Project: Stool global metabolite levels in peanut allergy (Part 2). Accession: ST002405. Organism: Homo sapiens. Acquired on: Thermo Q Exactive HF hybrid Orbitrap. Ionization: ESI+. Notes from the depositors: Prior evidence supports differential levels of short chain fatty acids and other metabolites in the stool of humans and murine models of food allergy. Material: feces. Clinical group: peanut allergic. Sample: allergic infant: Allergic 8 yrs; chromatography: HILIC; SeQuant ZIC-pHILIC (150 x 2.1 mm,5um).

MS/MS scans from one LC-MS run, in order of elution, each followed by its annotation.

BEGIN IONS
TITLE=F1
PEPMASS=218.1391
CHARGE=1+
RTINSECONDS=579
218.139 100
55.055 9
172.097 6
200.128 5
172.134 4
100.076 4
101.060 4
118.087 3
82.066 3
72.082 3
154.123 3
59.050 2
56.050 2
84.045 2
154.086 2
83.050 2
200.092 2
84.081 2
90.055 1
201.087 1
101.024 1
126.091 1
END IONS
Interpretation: The ion is C10H20NO4+. (p = 1.00)

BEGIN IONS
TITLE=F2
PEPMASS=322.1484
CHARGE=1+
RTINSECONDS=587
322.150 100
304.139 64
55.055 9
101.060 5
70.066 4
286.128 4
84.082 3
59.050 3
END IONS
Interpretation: Ion C13H24NO8+, likely [M+H]+ of C13H23NO8; structure open. (p = 0.72)

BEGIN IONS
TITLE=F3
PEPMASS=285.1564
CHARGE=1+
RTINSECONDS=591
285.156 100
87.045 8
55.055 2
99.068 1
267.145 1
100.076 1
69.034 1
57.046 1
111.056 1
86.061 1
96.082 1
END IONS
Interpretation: Formula C12H20N4O4 ([M+H]+), rings plus double bonds: 5. No structure assigned.

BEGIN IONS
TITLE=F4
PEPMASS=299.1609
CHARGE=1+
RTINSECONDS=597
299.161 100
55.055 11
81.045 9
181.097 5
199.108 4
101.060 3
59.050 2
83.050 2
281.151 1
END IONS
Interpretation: Formula only (level 4): C14H22N2O5, [M+H]+.

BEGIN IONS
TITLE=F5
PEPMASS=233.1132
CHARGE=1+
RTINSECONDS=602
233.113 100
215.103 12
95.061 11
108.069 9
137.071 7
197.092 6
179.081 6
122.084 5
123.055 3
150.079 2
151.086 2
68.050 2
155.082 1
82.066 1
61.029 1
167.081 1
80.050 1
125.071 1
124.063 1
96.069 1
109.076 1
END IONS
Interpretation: Ion C9H17N2O5+, likely [M+H]+ of C9H16N2O5; structure open. (p = 0.76).
Ranked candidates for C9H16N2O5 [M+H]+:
0.38 CC(O)c1ncc(C(O)C(O)C(O)CO)[nH]1
0.62 none of these

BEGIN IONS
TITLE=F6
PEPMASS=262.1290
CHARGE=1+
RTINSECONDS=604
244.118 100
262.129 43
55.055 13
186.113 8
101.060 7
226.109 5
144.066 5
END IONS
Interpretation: Ion C11H20NO6+, likely [M+H]+ of C11H19NO6; structure open. (p = 0.71)

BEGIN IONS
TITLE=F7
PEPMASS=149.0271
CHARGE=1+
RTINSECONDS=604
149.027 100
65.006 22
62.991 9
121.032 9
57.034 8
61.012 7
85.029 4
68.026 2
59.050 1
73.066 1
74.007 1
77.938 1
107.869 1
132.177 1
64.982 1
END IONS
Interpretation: The ion is C5H9O3S+. (p = 0.99)

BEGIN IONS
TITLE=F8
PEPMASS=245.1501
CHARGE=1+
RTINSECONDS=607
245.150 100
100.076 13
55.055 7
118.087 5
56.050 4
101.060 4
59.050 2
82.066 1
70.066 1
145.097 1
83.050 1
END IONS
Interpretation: The ion is C11H21N2O4+. (p = 0.98)

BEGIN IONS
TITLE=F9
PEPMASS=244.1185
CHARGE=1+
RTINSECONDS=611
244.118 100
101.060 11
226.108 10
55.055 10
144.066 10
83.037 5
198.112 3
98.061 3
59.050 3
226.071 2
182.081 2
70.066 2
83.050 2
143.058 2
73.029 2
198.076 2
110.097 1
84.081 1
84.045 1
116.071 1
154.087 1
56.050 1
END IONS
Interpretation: The ion is C11H18NO5+. (p = 0.99)

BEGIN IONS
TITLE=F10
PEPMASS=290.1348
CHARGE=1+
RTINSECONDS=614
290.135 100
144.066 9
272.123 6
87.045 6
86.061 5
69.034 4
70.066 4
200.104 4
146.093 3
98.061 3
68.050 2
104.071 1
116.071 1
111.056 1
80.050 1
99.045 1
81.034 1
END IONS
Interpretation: Tentative composition C11H20N3O6+. (p = 0.62)

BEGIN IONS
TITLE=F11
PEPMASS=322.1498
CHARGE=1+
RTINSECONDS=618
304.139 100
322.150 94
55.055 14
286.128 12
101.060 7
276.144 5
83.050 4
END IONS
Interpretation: Ion C13H24NO8+, likely [M+H]+ of C13H23NO8; structure open. (p = 0.72)

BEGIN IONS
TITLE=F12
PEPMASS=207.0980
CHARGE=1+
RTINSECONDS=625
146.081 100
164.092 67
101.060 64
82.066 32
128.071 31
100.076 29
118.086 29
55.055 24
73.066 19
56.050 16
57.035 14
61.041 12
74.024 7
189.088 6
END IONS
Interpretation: Ion C7H15N2O5+, likely [M+H]+ of C7H14N2O5; structure open. (p = 0.99)
